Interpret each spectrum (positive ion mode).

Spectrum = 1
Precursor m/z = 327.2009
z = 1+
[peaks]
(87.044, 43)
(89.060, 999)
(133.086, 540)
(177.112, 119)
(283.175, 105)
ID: Composition C14H31O8+; not identified further. (p = 1.00). Elutes at 1.9 min.
Assigned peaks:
  m/z 283.175 C12H27O7+ loss of C2H4O
  m/z 177.112 C8H17O4+
  m/z 133.086 C6H13O3+
  m/z 89.060 C4H9O2+
  m/z 87.044 C4H7O2+

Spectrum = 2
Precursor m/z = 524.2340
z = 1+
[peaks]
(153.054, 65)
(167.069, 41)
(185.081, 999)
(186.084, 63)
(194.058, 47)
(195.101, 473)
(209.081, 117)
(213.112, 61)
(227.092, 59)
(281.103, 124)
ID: C22H38NO13+; most likely C22H34O13 as [M+NH4]+. No structure assigned. (p = 0.96). Elutes at 1.9 min.
Assigned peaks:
  m/z 227.092 C11H15O5+
  m/z 213.112 C11H17O4+
  m/z 209.081 C11H13O4+
  m/z 195.101 C11H15O3+
  m/z 185.081 C9H13O4+
  m/z 153.054 C8H9O3+

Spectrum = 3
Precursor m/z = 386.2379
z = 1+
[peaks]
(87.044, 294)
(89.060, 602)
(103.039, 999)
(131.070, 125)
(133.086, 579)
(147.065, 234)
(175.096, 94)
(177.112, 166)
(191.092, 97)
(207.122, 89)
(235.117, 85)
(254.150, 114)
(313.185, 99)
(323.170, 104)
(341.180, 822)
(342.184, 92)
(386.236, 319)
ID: C16H36NO9+; most likely C16H32O9 as [M+NH4]+. No structure assigned. (p = 0.96). Elutes at 1.9 min.
Structure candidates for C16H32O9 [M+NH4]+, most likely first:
  CCOC(=O)COCCOCCOCCOCCOCCOCCO: 0.14
  something else: 0.86
Assigned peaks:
  m/z 386.236 precursor
  m/z 341.180 C14H29O9+ loss of C2H7N
  m/z 323.170 C14H27O8+ loss of C2H9NO
  m/z 313.185 C13H29O8+ loss of C3H7NO
  m/z 254.150 C14H22O4+•
  m/z 207.122 C9H19O5+
  m/z 191.092 C8H15O5+
  m/z 177.112 C8H17O4+
  m/z 175.096 C8H15O4+
  m/z 147.065 C6H11O4+
  m/z 133.086 C6H13O3+
  m/z 131.070 C6H11O3+
  m/z 103.039 C4H7O3+
  m/z 89.060 C4H9O2+
  m/z 87.044 C4H7O2+

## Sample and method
Source given for the study: built environment
Mass spectrometer: Q Exactive
Sample: method: C18 positive ESI Q Exactive Plus; setting: teaching building; surface location: floor_addIfOfficeOrLab; extract: 50% ethanol; material: metal surface swab
Dataset: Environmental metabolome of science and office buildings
